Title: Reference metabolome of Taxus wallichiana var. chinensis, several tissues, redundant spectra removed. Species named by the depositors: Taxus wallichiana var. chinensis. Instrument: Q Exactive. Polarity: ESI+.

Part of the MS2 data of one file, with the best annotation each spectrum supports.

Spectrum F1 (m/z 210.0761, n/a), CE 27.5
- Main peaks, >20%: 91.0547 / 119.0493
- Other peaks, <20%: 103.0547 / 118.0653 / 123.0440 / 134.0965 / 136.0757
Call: The ion is C10H12NO4+. Class: Carboxylic acids and derivatives. Estimated probability 0.98.
Assigned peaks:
  m/z 91.0547 C7H7+
  m/z 119.0493 C8H7O+ loss of C2H5NO3
  m/z 136.0757 C8H10NO+ loss of C2H2O3

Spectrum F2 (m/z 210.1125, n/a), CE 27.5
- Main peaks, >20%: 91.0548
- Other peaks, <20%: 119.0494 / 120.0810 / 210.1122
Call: C11H16NO3+; most likely C11H15NO3 as [M+H]+. No structure assigned. Estimated probability 0.98.
Candidates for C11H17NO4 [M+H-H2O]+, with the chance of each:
  Dimetofrine, CNCC(O)c1cc(OC)c(O)c(OC)c1: 0.14
  something else: 0.86
Assigned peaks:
  m/z 91.0548 C7H7+
  m/z 119.0494 C8H7O+ loss of C3H9NO2
  m/z 120.0810 C8H10N+ loss of C3H6O3
  m/z 210.1122 precursor

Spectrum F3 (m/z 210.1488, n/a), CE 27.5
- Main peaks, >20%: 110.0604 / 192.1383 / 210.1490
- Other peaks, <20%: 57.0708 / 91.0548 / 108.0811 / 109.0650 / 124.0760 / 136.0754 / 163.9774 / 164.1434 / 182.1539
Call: C12H20NO2+; most likely C12H19NO2 as [M+H]+. No structure assigned. Estimated probability 0.84.
Assigned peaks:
  m/z 57.0708 C4H9+
  m/z 91.0548 C7H7+
  m/z 108.0811 C7H10N+
  m/z 110.0604 C6H8NO+
  m/z 124.0760 C7H10NO+ loss of C5H10O
  m/z 136.0754 C8H10NO+ loss of C4H10O
  m/z 164.1434 C11H18N+ loss of CH2O2
  m/z 182.1539 C11H20NO+ loss of CO
  m/z 192.1383 C12H18NO+ loss of H2O
  m/z 210.1490 precursor

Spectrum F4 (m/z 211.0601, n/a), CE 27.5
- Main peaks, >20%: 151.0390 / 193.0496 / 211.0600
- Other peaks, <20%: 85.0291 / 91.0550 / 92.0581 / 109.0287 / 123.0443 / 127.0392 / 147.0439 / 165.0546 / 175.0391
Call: [M+H]+ of C10H10O5. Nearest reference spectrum 2,4-diacetylphloroglucinol, CC(=O)c1c(O)cc(O)c(C(C)=O)c1O; the fit is partial, so an isomer is as likely.
Assigned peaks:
  m/z 85.0291 C4H5O2+
  m/z 91.0550 C7H7+
  m/z 109.0287 C6H5O2+
  m/z 123.0443 C7H7O2+ loss of C3H4O3
  m/z 147.0439 C9H7O2+ loss of CH2O2 + H2O
  m/z 151.0390 C8H7O3+ loss of C2H4O2
  m/z 165.0546 C9H9O3+ loss of CH2O2
  m/z 175.0391 C10H7O3+ loss of 2 H2O
  m/z 193.0496 C10H9O4+ loss of H2O
  m/z 211.0600 precursor

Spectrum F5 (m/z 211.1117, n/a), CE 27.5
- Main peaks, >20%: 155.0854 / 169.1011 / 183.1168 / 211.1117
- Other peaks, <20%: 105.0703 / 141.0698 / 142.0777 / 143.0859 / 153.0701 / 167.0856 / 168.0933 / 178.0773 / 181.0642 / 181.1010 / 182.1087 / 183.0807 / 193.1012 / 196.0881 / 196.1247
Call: The ion is C15H15O+. Estimated probability 1.00.
Assigned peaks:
  m/z 105.0703 C8H9+
  m/z 141.0698 C11H9+ loss of C4H6O
  m/z 143.0859 C11H11+ loss of C4H4O
  m/z 153.0701 C12H9+ loss of C3H6O
  m/z 155.0854 C12H11+ loss of C3H4O
  m/z 167.0856 C13H11+ loss of C2H4O
  m/z 168.0933 C13H12+•
  m/z 169.1011 C13H13+ loss of C2H2O
  m/z 181.0642 C13H9O+ loss of C2H6
  m/z 181.1010 C14H13+ loss of CH2O
  m/z 183.0807 C13H11O+ loss of C2H4
  m/z 183.1168 C14H15+ loss of CO
  m/z 193.1012 C15H13+ loss of H2O
  m/z 196.0881 C14H12O+•
  m/z 211.1117 precursor

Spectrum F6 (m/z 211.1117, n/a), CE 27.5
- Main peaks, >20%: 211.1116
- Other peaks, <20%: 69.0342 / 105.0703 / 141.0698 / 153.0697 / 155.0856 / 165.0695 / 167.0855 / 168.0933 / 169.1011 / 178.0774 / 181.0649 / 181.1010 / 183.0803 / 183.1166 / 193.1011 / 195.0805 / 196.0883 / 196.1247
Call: C15H15O+; most likely C15H14O as [M+H]+. No structure assigned. Estimated probability 0.83.
Assigned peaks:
  m/z 69.0342 C4H5O+
  m/z 153.0697 C12H9+ loss of C3H6O
  m/z 155.0856 C12H11+ loss of C3H4O
  m/z 165.0695 C13H9+ loss of C2H6O
  m/z 167.0855 C13H11+ loss of C2H4O
  m/z 168.0933 C13H12+•
  m/z 169.1011 C13H13+ loss of C2H2O
  m/z 178.0774 C14H10+•
  m/z 181.0649 C13H9O+ loss of C2H6
  m/z 183.0803 C13H11O+ loss of C2H4
  m/z 183.1166 C14H15+ loss of CO
  m/z 193.1011 C15H13+ loss of H2O
  m/z 195.0805 C14H11O+ loss of CH4
  m/z 196.0883 C14H12O+•
  m/z 211.1116 precursor

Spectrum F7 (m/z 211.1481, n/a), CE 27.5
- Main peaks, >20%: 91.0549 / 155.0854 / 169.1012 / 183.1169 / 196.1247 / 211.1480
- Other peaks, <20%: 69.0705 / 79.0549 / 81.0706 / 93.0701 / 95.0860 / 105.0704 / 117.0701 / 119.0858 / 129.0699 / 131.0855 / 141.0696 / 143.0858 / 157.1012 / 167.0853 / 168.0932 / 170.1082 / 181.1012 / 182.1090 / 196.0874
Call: The ion is C16H19+. Estimated probability 0.99.
Assigned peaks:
  m/z 91.0549 C7H7+
  m/z 93.0701 C7H9+
  m/z 105.0704 C8H9+
  m/z 119.0858 C9H11+ loss of C7H8
  m/z 129.0699 C10H9+ loss of C6H10
  m/z 131.0855 C10H11+ loss of C6H8
  m/z 141.0696 C11H9+ loss of C5H10
  m/z 143.0858 C11H11+ loss of C5H8
  m/z 155.0854 C12H11+ loss of C4H8
  m/z 157.1012 C12H13+ loss of C4H6
  m/z 167.0853 C13H11+ loss of C3H8
  m/z 168.0932 C13H12+•
  m/z 169.1012 C13H13+ loss of C3H6
  m/z 181.1012 C14H13+ loss of C2H6
  m/z 182.1090 C14H14+•
  m/z 183.1169 C14H15+ loss of C2H4
  m/z 196.1247 C15H16+•
  m/z 211.1480 precursor

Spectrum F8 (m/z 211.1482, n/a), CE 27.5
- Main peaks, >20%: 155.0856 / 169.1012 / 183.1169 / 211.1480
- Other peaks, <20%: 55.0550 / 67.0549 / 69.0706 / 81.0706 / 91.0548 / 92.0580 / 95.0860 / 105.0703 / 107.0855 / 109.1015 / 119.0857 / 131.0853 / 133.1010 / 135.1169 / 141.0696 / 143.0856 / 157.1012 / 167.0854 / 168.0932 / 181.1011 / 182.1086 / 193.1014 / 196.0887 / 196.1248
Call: The ion is C16H19+. Estimated probability 0.99.
Assigned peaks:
  m/z 55.0550 C4H7+
  m/z 67.0549 C5H7+
  m/z 69.0706 C5H9+
  m/z 81.0706 C6H9+
  m/z 91.0548 C7H7+
  m/z 95.0860 C7H11+
  m/z 105.0703 C8H9+
  m/z 107.0855 C8H11+
  m/z 109.1015 C8H13+
  m/z 119.0857 C9H11+ loss of C7H8
  m/z 131.0853 C10H11+ loss of C6H8
  m/z 133.1010 C10H13+ loss of C6H6
  m/z 135.1169 C10H15+ loss of C6H4
  m/z 141.0696 C11H9+ loss of C5H10
  m/z 143.0856 C11H11+ loss of C5H8
  m/z 155.0856 C12H11+ loss of C4H8
  m/z 157.1012 C12H13+ loss of C4H6
  m/z 167.0854 C13H11+ loss of C3H8
  m/z 168.0932 C13H12+•
  m/z 169.1012 C13H13+ loss of C3H6
  m/z 181.1011 C14H13+ loss of C2H6
  m/z 182.1086 C14H14+•
  m/z 183.1169 C14H15+ loss of C2H4
  m/z 196.1248 C15H16+•
  m/z 211.1480 precursor

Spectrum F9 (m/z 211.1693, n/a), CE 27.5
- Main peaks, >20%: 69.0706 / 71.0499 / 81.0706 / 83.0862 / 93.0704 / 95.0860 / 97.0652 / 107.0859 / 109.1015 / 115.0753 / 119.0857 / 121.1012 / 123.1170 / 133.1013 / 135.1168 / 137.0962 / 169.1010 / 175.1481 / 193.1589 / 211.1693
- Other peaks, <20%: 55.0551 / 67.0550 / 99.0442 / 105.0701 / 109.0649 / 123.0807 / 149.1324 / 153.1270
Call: C13H23O2+; most likely C13H22O2 as [M+H]+. No structure assigned. Estimated probability 0.97.
Assigned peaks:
  m/z 55.0551 C4H7+
  m/z 67.0550 C5H7+
  m/z 69.0706 C5H9+
  m/z 71.0499 C4H7O+
  m/z 81.0706 C6H9+
  m/z 83.0862 C6H11+
  m/z 93.0704 C7H9+
  m/z 95.0860 C7H11+
  m/z 97.0652 C6H9O+
  m/z 99.0442 C5H7O2+
  m/z 105.0701 C8H9+
  m/z 107.0859 C8H11+
  m/z 109.0649 C7H9O+
  m/z 109.1015 C8H13+
  m/z 115.0753 C6H11O2+ loss of C7H12
  m/z 121.1012 C9H13+ loss of C4H10O2
  m/z 123.0807 C8H11O+ loss of C5H12O
  m/z 123.1170 C9H15+ loss of C4H8O2
  m/z 133.1013 C10H13+ loss of C3H10O2
  m/z 135.1168 C10H15+ loss of C3H8O2
  m/z 137.0962 C9H13O+ loss of C4H10O
  m/z 149.1324 C11H17+ loss of C2H6O2
  m/z 153.1270 C10H17O+ loss of C3H6O
  m/z 175.1481 C13H19+ loss of 2 H2O
  m/z 193.1589 C13H21O+ loss of H2O
  m/z 211.1693 precursor

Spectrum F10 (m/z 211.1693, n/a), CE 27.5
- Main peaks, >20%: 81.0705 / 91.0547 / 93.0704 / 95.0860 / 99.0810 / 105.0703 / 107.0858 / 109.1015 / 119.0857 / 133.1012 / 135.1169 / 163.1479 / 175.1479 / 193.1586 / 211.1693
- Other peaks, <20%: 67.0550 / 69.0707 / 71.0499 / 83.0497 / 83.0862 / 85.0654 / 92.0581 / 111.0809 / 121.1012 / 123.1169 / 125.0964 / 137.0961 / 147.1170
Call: C13H23O2+; most likely C13H22O2 as [M+H]+. No structure assigned. Estimated probability 0.79.
Assigned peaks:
  m/z 67.0550 C5H7+
  m/z 69.0707 C5H9+
  m/z 71.0499 C4H7O+
  m/z 81.0705 C6H9+
  m/z 83.0497 C5H7O+
  m/z 83.0862 C6H11+
  m/z 85.0654 C5H9O+
  m/z 91.0547 C7H7+
  m/z 93.0704 C7H9+
  m/z 95.0860 C7H11+
  m/z 99.0810 C6H11O+
  m/z 105.0703 C8H9+
  m/z 107.0858 C8H11+
  m/z 109.1015 C8H13+
  m/z 111.0809 C7H11O+
  m/z 121.1012 C9H13+ loss of C4H10O2
  m/z 123.1169 C9H15+ loss of C4H8O2
  m/z 125.0964 C8H13O+ loss of C5H10O
  m/z 133.1012 C10H13+ loss of C3H10O2
  m/z 135.1169 C10H15+ loss of C3H8O2
  m/z 137.0961 C9H13O+ loss of C4H10O
  m/z 147.1170 C11H15+ loss of C2H8O2
  m/z 163.1479 C12H19+ loss of CH4O2
  m/z 175.1479 C13H19+ loss of 2 H2O
  m/z 193.1586 C13H21O+ loss of H2O
  m/z 211.1693 precursor

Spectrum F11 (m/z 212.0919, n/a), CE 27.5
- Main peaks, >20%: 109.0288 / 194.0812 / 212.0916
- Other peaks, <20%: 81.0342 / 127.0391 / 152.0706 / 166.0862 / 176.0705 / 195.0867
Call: C10H14NO4+; most likely C10H13NO4 as [M+H]+. No structure assigned. Estimated probability 0.79.
Assigned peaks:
  m/z 81.0342 C5H5O+
  m/z 109.0288 C6H5O2+
  m/z 152.0706 C8H10NO2+ loss of C2H4O2
  m/z 166.0862 C9H12NO2+ loss of CH2O2
  m/z 176.0705 C10H10NO2+ loss of 2 H2O
  m/z 194.0812 C10H12NO3+ loss of H2O
  m/z 212.0916 precursor

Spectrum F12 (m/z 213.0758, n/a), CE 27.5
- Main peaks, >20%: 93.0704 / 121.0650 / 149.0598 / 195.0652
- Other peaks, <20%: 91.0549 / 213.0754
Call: C10H13O5+; most likely C10H12O5 as [M+H]+. No structure assigned. Estimated probability 0.73.
Assigned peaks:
  m/z 91.0549 C7H7+
  m/z 93.0704 C7H9+
  m/z 121.0650 C8H9O+ loss of C2H4O4
  m/z 149.0598 C9H9O2+ loss of CH2O2 + H2O
  m/z 195.0652 C10H11O4+ loss of H2O
  m/z 213.0754 precursor

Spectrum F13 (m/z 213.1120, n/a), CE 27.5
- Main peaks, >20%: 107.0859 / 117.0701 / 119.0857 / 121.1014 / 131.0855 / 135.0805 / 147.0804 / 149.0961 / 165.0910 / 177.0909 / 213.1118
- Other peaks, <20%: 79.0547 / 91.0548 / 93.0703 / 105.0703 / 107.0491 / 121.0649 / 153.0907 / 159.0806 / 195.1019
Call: C11H17O4+; most likely C11H16O4 as [M+H]+. No structure assigned. Estimated probability 0.90.
Assigned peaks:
  m/z 79.0547 C6H7+
  m/z 91.0548 C7H7+
  m/z 93.0703 C7H9+
  m/z 105.0703 C8H9+
  m/z 107.0491 C7H7O+
  m/z 107.0859 C8H11+
  m/z 117.0701 C9H9+ loss of C2H8O4
  m/z 119.0857 C9H11+ loss of C2H6O4
  m/z 121.0649 C8H9O+ loss of C3H8O3
  m/z 121.1014 C9H13+ loss of C2H4O4
  m/z 131.0855 C10H11+ loss of CH6O4
  m/z 135.0805 C9H11O+ loss of C2H6O3
  m/z 147.0804 C10H11O+ loss of CH6O3
  m/z 149.0961 C10H13O+ loss of CH2O2 + H2O
  m/z 153.0907 C9H13O2+ loss of C2H4O2
  m/z 159.0806 C11H11O+ loss of 3 H2O
  m/z 165.0910 C10H13O2+ loss of CH4O2
  m/z 177.0909 C11H13O2+ loss of 2 H2O
  m/z 195.1019 C11H15O3+ loss of H2O
  m/z 213.1118 precursor

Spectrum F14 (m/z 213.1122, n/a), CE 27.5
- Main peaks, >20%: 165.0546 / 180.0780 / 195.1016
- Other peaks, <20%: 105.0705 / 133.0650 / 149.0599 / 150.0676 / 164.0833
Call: C11H17O4+; most likely C11H16O4 as [M+H]+. No structure assigned. Estimated probability 0.99.
Assigned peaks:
  m/z 149.0599 C9H9O2+ loss of C2H8O2
  m/z 164.0833 C10H12O2+•
  m/z 165.0546 C9H9O3+ loss of C2H8O
  m/z 180.0780 C10H12O3+•
  m/z 195.1016 C11H15O3+ loss of H2O

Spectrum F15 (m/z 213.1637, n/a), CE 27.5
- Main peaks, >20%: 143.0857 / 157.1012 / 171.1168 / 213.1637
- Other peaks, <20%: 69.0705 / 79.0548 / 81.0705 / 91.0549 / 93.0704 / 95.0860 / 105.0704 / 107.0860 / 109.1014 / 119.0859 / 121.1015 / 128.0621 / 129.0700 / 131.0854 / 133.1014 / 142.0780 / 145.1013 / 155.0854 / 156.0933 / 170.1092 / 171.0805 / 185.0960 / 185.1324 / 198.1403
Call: The ion is C16H21+. Estimated probability 1.00.
Assigned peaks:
  m/z 69.0705 C5H9+
  m/z 79.0548 C6H7+
  m/z 81.0705 C6H9+
  m/z 91.0549 C7H7+
  m/z 93.0704 C7H9+
  m/z 95.0860 C7H11+
  m/z 105.0704 C8H9+
  m/z 107.0860 C8H11+
  m/z 109.1014 C8H13+
  m/z 119.0859 C9H11+ loss of C7H10
  m/z 121.1015 C9H13+ loss of C7H8
  m/z 129.0700 C10H9+ loss of C6H12
  m/z 131.0854 C10H11+ loss of C6H10
  m/z 133.1014 C10H13+ loss of C6H8
  m/z 142.0780 C11H10+•
  m/z 143.0857 C11H11+ loss of C5H10
  m/z 145.1013 C11H13+ loss of C5H8
  m/z 155.0854 C12H11+ loss of C4H10
  m/z 157.1012 C12H13+ loss of C4H8
  m/z 170.1092 C13H14+•
  m/z 171.1168 C13H15+ loss of C3H6
  m/z 185.1324 C14H17+ loss of C2H4
  m/z 213.1637 precursor

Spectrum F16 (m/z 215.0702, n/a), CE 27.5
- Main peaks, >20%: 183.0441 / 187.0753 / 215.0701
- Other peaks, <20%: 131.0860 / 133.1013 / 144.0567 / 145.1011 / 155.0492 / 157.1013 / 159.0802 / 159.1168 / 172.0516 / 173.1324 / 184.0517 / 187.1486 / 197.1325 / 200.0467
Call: C13H11O3+; most likely C13H10O3 as [M+H]+. No structure assigned. Estimated probability 0.72.
Candidates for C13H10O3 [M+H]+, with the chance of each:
  3-methoxydibenzofuran-2-ol, COc1cc2oc3ccccc3c2cc1O: 0.06
  9-methoxy-7-methylidenefuro[3,2-g]chromene, C=C1C=Cc2cc3ccoc3c(OC)c2O1: 0.06
  5-methoxy-9H-benzo[e][1]benzofuran-8-one, COc1cc2occc2c2c1C=CC(=O)C2: 0.03
  something else: 0.85
Assigned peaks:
  m/z 131.0860 C10H11+ loss of C3O3
  m/z 155.0492 C11H7O+ loss of C2H4O2
  m/z 159.0802 C11H11O+ loss of C2O2
  m/z 172.0516 C11H8O2+•
  m/z 183.0441 C12H7O2+ loss of CH4O
  m/z 184.0517 C12H8O2+•
  m/z 187.0753 C12H11O2+ loss of CO
  m/z 200.0467 C12H8O3+•
  m/z 215.0701 precursor

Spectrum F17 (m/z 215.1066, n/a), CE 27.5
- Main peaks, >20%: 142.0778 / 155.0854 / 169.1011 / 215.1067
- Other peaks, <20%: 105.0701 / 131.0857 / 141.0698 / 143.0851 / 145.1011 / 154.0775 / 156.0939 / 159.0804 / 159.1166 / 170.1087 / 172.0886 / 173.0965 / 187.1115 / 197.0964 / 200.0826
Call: The ion is C14H15O2+. Estimated probability 1.00.
Assigned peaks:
  m/z 131.0857 C10H11+ loss of C4H4O2
  m/z 141.0698 C11H9+ loss of C3H6O2
  m/z 142.0778 C11H10+•
  m/z 143.0851 C11H11+ loss of C3H4O2
  m/z 145.1011 C11H13+ loss of C3H2O2
  m/z 154.0775 C12H10+•
  m/z 155.0854 C12H11+ loss of C2H4O2
  m/z 159.0804 C11H11O+ loss of C3H4O
  m/z 159.1166 C12H15+ loss of C2O2
  m/z 169.1011 C13H13+ loss of CH2O2
  m/z 173.0965 C12H13O+ loss of C2H2O
  m/z 187.1115 C13H15O+ loss of CO
  m/z 197.0964 C14H13O+ loss of H2O
  m/z 215.1067 precursor

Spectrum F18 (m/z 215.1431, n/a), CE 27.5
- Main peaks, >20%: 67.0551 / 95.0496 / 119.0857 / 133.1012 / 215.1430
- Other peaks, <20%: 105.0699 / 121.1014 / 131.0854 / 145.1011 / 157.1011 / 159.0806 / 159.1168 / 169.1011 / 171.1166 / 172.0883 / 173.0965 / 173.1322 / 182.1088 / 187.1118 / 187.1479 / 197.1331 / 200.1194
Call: The ion is C15H19O+. Estimated probability 1.00.
Assigned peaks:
  m/z 67.0551 C5H7+
  m/z 95.0496 C6H7O+
  m/z 119.0857 C9H11+ loss of C6H8O
  m/z 121.1014 C9H13+ loss of C6H6O
  m/z 133.1012 C10H13+ loss of C5H6O
  m/z 145.1011 C11H13+ loss of C4H6O
  m/z 157.1011 C12H13+ loss of C3H6O
  m/z 159.1168 C12H15+ loss of C3H4O
  m/z 169.1011 C13H13+ loss of C2H6O
  m/z 171.1166 C13H15+ loss of C2H4O
  m/z 173.0965 C12H13O+ loss of C3H6
  m/z 187.1118 C13H15O+ loss of C2H4
  m/z 187.1479 C14H19+ loss of CO
  m/z 197.1331 C15H17+ loss of H2O
  m/z 200.1194 C14H16O+•
  m/z 215.1430 precursor

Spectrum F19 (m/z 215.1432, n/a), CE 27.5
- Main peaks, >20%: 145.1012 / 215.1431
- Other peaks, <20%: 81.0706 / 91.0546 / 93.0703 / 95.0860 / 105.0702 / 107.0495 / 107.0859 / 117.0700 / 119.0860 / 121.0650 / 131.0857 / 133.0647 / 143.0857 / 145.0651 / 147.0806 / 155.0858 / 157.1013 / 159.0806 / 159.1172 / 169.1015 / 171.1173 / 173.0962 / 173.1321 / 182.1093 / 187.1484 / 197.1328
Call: The ion is C15H19O+. Estimated probability 1.00.
Assigned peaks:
  m/z 81.0706 C6H9+
  m/z 91.0546 C7H7+
  m/z 93.0703 C7H9+
  m/z 95.0860 C7H11+
  m/z 105.0702 C8H9+
  m/z 107.0495 C7H7O+
  m/z 107.0859 C8H11+
  m/z 117.0700 C9H9+ loss of C6H10O
  m/z 119.0860 C9H11+ loss of C6H8O
  m/z 121.0650 C8H9O+ loss of C7H10
  m/z 131.0857 C10H11+ loss of C5H8O
  m/z 133.0647 C9H9O+ loss of C6H10
  m/z 143.0857 C11H11+ loss of C4H8O
  m/z 145.0651 C10H9O+ loss of C5H10
  m/z 145.1012 C11H13+ loss of C4H6O
  m/z 147.0806 C10H11O+ loss of C5H8
  m/z 155.0858 C12H11+ loss of C3H8O
  m/z 157.1013 C12H13+ loss of C3H6O
  m/z 159.0806 C11H11O+ loss of C4H8
  m/z 159.1172 C12H15+ loss of C3H4O
  m/z 169.1015 C13H13+ loss of C2H6O
  m/z 171.1173 C13H15+ loss of C2H4O
  m/z 173.0962 C12H13O+ loss of C3H6
  m/z 173.1321 C13H17+ loss of C2H2O
  m/z 182.1093 C14H14+•
  m/z 187.1484 C14H19+ loss of CO
  m/z 197.1328 C15H17+ loss of H2O
  m/z 215.1431 precursor

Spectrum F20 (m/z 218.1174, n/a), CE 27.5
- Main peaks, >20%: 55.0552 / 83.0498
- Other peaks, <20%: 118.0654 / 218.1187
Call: The ion is C13H16NO2+. Estimated probability 0.99.
Assigned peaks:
  m/z 55.0552 C4H7+
  m/z 83.0498 C5H7O+
  m/z 118.0654 C8H8N+
  m/z 218.1187 precursor

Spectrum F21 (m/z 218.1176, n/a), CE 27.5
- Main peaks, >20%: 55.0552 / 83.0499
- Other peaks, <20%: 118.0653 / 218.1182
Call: The ion is C13H16NO2+. Estimated probability 0.99.
Assigned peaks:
  m/z 55.0552 C4H7+
  m/z 83.0499 C5H7O+
  m/z 118.0653 C8H8N+
  m/z 218.1182 precursor

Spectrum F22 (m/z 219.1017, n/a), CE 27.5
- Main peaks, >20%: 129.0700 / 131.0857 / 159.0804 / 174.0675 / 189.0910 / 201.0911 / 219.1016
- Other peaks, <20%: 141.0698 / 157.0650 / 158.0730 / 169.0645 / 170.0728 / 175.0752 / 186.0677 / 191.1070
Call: The ion is C13H15O3+. Estimated probability 1.00.
Assigned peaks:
  m/z 129.0700 C10H9+ loss of C3H6O3
  m/z 131.0857 C10H11+ loss of C3H4O3
  m/z 141.0698 C11H9+ loss of C2H6O3
  m/z 157.0650 C11H9O+ loss of C2H6O2
  m/z 158.0730 C11H10O+•
  m/z 159.0804 C11H11O+ loss of C2H4O2
  m/z 169.0645 C12H9O+ loss of CH6O2
  m/z 174.0675 C11H10O2+•
  m/z 175.0752 C11H11O2+ loss of C2H4O
  m/z 186.0677 C12H10O2+•
  m/z 189.0910 C12H13O2+ loss of CH2O
  m/z 201.0911 C13H13O2+ loss of H2O
  m/z 219.1016 precursor
